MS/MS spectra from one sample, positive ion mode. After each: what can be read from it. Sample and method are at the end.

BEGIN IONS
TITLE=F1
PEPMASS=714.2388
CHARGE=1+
133.0288 7 C8H5O2+
147.0442 9 C9H7O2+
161.0231 50 C9H5O3+
175.0389 20 C10H7O3+
177.0550 5 C10H9O3+
193.0493 98 C10H9O4+
207.0649 100 C11H11O4+
221.0443 48 C11H9O5+
221.0812 9 C12H13O4+
233.0460 13
235.0607 11 C12H11O5+
289.0511 12
317.0454 13
335.0574 6
349.0710 20 C20H13O6+
363.0885 5
367.0816 25 C20H15O7+
377.0656 33 C21H13O7+
395.0758 52 C21H15O8+
409.0914 24 C22H17O8+
427.1013 30
583.1323 6
END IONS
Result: C35H40NO15+; most likely C35H36O15 as [M+NH4]+. No structure assigned. (p = 0.90). Retention time: 312 s.

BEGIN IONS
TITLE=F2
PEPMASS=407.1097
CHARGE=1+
111.0444 3
177.0545 3
201.0521 100 C10H10NaO3+
229.0471 5 C11H10NaO4+
331.0926 3
363.1204 6 C20H20NaO5+
375.0828 3
379.1148 49 C20H20NaO6+
407.1090 14 precursor
END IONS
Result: The ion is C21H20NaO7+. Another ion of the same compound would help confirm this. (p = 0.97). Retention time: 297 s.

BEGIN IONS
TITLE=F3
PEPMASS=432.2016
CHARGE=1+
93.0703 4 C7H9+
121.0649 7 C8H9O+
147.0441 10 C9H7O2+
149.0597 100 C9H9O2+
165.0545 3
175.0389 28 C10H7O3+
179.0701 2
181.0856 5 C10H13O3+
193.0496 26 C10H9O4+
207.0652 75 C11H11O4+
END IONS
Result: The ion is C23H30NO7+. (p = 0.96). Retention time: 298 s.

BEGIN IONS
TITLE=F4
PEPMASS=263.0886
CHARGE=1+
103.0546 4
147.0444 2
199.0365 62
203.0681 10 C10H12NaO3+
207.0642 2
213.0521 14
231.0626 100 C11H12NaO4+
233.0482 2
245.0782 6 C12H14NaO4+
251.0600 3
263.0894 9 precursor
END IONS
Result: The ion is C12H16NaO5+. Another ion of the same compound would help confirm this. (p = 0.91). Retention time: 262 s.

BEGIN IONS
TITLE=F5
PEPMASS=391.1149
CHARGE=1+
129.0336 3
149.0232 22 C8H5O3+
189.0545 100 C11H9O3+
202.0598 5
331.0933 2
363.1200 19 C20H20NaO5+
391.1153 7 precursor
END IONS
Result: The ion is C21H20NaO6+. Another ion of the same compound would help confirm this. (p = 0.93). Retention time: 328 s.

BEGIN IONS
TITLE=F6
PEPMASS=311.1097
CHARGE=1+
85.0292 5 C4H5O2+
98.9760 5
105.0705 3 C8H9+
119.0855 5 C9H11+
133.1015 5 C10H13+
149.0581 4 C7H10NaO2+
158.9961 4
177.0522 19 C8H10NaO3+
205.0167 6
209.0790 12 C9H14NaO4+
217.0175 4
218.0872 5
219.0632 9 C10H12NaO4+
235.0284 7
247.0254 4
265.0011 7
265.0386 4
278.1122 3
279.0836 66 C12H16NaO6+
279.2068 3
304.8177 3
311.1101 100 precursor
END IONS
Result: C13H20NaO7+; most likely C13H20O7 as [M+Na]+. No structure assigned. (p = 0.94). Retention time: 216 s.

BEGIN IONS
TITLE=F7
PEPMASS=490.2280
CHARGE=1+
79.0549 20 C6H7+
81.0705 16 C6H9+
85.0289 17 C4H5O2+
91.0547 31 C7H7+
93.0703 17 C7H9+
95.0859 14 C7H11+
97.0289 14 C5H5O2+
105.0185 19 C3H5O4+
105.0703 21 C8H9+
107.0857 14 C8H11+
117.0700 11 C9H9+
119.0858 28 C9H11+
121.1014 22 C9H13+
123.0806 100 C8H11O+
127.0392 21 C6H7O3+
131.0856 25 C10H11+
133.1012 37 C10H13+
149.0962 9 C10H13O+
151.1117 41 C10H15O+
189.1271 12 C13H17O+
207.1381 19 C13H19O2+
225.1484 31 C13H21O3+
END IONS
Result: C22H36NO11+; most likely C22H32O11 as [M+NH4]+. No structure assigned. (p = 0.99). Retention time: 214 s.

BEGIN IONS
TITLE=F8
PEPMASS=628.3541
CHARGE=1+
81.0705 25 C6H9+
83.0862 9 C6H11+
85.0291 10 C4H5O2+
93.0705 8 C7H9+
95.0860 25 C7H11+
97.1017 8 C7H13+
101.0601 7 C5H9O2+
109.1015 51 C8H13+
121.1014 42 C9H13+
123.1169 33 C9H15+
135.1169 38 C10H15+
149.1324 20 C11H17+
151.1484 11 C11H19+
163.1484 7 C12H19+
205.1950 100 C15H25+
215.1793 12 C16H23+
223.2057 65 C15H27O+
233.1896 23 C16H25O+
241.2156 31 C15H29O2+
251.2004 15 C16H27O2+
269.2111 52 C16H29O3+
287.2213 9 C16H31O4+
END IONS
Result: C28H54NO14+; most likely C28H50O14 as [M+NH4]+. No structure assigned. (p = 0.93). Retention time: 233 s.
Chance of each structure for C28H50O14 [M+NH4]+: 0.09 O=C(CCCCCCCCCCCCCCC(=O)OC1OC(CO)C(O)C(O)C1O)OC1OC(CO)C(O)C(O)C1O (in silico); 0.03 O=C(O)CCCCCCCCCCCCCCC(=O)OC1OC(CO)C(O)C(O)C1OC1OC(CO)C(O)C(O)C1O (in silico); 0.88 something else

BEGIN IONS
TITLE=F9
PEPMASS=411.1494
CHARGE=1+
119.0852 3
131.0493 5 C9H7O+
145.0283 2
159.0440 33 C10H7O2+
173.0228 7
175.0401 2
177.0551 3
189.0546 50 C11H9O3+
191.0340 19 C10H7O4+
191.0701 92 C11H11O3+
205.0494 74 C11H9O4+
206.0573 100 C11H10O4+•
207.0648 11 C11H11O4+
219.0652 4 C12H11O4+
263.0692 2
291.0647 4
319.0590 4
351.0846 3
379.0774 3
END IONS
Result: Best formula C16H26O12 as [M+H]+; not identified further. Retention time: 326 s.

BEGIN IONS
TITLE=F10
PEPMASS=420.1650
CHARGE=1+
147.0438 12 C9H7O2+
163.0390 36 C9H7O3+
175.0391 37 C10H7O3+
179.0702 11 C10H11O3+
193.0494 33 C10H9O4+
207.0651 100 C11H11O4+
249.0904 23
251.1051 11
265.0857 26
275.0701 14 C18H11O3+
279.1020 14 C18H15O3+
293.0807 28 C18H13O4+
307.0960 49 C19H15O4+
309.1120 11 C19H17O4+
321.0748 17
323.1272 29
325.1069 27 C19H17O5+
335.0915 18 C20H15O5+
339.1234 11 C20H19O5+
353.1016 70 C20H17O6+
367.1160 13
385.1275 44
END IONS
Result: C21H26NO8+; most likely C21H22O8 as [M+NH4]+. No structure assigned. (p = 0.99). Retention time: 274 s.

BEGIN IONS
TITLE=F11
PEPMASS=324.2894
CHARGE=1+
79.0549 19 C6H7+
81.0705 91 C6H9+
83.0862 23 C6H11+
91.0549 13 C7H7+
93.0704 28 C7H9+
95.0860 99 C7H11+
97.1016 11 C7H13+
105.0705 12 C8H9+
107.0859 22 C8H11+
109.1014 36 C8H13+
119.0862 18 C9H11+
121.1011 27 C9H13+
123.1172 24 C9H15+
133.1019 18 C10H13+
135.1174 11 C10H15+
147.1177 15 C11H15+
161.1330 13 C12H17+
175.1487 12 C13H19+
245.2256 24
306.2786 55
307.2625 39
324.2893 100 precursor
END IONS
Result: The ion is C20H38NO2+. (p = 1.00). Retention time: 422 s.

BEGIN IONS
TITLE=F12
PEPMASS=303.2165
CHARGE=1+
79.0547 21 C6H7+
81.0704 100 C6H9+
83.0860 17 C6H11+
85.0653 27 C5H9O+
87.0446 32 C4H7O2+
93.0704 35 C7H9+
95.0859 98 C7H11+
107.0859 33 C8H11+
109.1015 60 C8H13+
119.0855 22 C9H11+
121.1013 87 C9H13+
123.1167 29 C9H15+
133.1013 24 C10H13+
135.1168 22 C10H15+
137.0596 24 C8H9O2+
147.1165 28 C11H15+
161.1322 17 C12H17+
177.1643 13 C13H21+
203.1793 53 C15H23+
221.1903 14 C15H25O+
239.2008 15 C15H27O2+
267.1948 17
END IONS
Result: C16H31O5+; most likely C16H30O5 as [M+H]+. No structure assigned. (p = 0.86). Retention time: 217 s.

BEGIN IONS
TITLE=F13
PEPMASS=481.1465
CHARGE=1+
229.0476 10 C11H10NaO4+
245.0783 66 C12H14NaO4+
261.0741 7 C12H14NaO5+
391.1163 8 C21H20NaO6+
393.1667 16 C22H26NaO5+
405.1320 13 C22H22NaO6+
437.1580 27 C23H26NaO7+
449.1238 36
481.1475 100 precursor
END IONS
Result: C24H26NaO9+; most likely C24H26O9 as [M+Na]+. No structure assigned. (p = 0.93). Retention time: 326 s.

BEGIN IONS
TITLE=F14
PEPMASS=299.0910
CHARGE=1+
108.0209 1
184.8887 1
195.0650 1
210.0681 1
238.0623 12 C15H10O3+•
266.0571 31 C16H10O4+•
283.0597 1 C16H11O5+
284.0677 13 C16H12O5+•
299.0911 100 precursor
END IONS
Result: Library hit: 5-hydroxy-6,7-dimethoxyflavone; C17H14O5; [M+H]+; c1(OC)c(OC)cc2oc(-c3ccccc3)cc(=O)c2c1O. Retention time: 332 s.

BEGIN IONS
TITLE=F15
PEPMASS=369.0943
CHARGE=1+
91.0549 8 C7H7+
163.0370 19 C7H8NaO3+
175.0394 12 C10H7O3+
189.0546 99 C11H9O3+
190.0617 10
191.0708 9 C11H11O3+
207.0649 11 C11H11O4+
207.1380 14
228.0397 12 C11H9NaO4+•
249.0910 17 C17H13O2+
263.0706 6 C17H11O3+
275.0685 6 C16H12NaO3+
277.0861 19 C18H13O3+
281.1158 17 C16H18NaO3+
307.0938 7 C17H16NaO4+
309.0783 6
309.1113 20
325.1048 13 C17H18NaO5+
337.0681 8 C17H14NaO6+
337.1063 12
351.0840 13 C18H16NaO6+
369.0942 100 precursor
END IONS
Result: C18H18NaO7+; most likely C18H18O7 as [M+Na]+. No structure assigned. (p = 0.90). Retention time: 248 s.

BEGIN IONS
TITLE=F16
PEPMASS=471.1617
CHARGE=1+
191.0697 7 C11H11O3+
199.0365 45 C10H8NaO3+
203.0665 5
213.0520 9 C11H10NaO3+
215.0678 2
231.0628 100 C11H12NaO4+
245.0789 3
247.0946 5 C12H16NaO4+
249.0755 2
263.0881 12
471.1612 6 precursor
END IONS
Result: C23H28NaO9+; most likely C23H28O9 as [M+Na]+. No structure assigned. (p = 0.92). Retention time: 302 s.

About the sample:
Organism: Stachytarpheta cayennensis
Instrument: Q Exactive
Material: plant
Latitude and longitude as deposited: 21.62 N, 158.01 W
Extract: methanol-water (4:1)
Method: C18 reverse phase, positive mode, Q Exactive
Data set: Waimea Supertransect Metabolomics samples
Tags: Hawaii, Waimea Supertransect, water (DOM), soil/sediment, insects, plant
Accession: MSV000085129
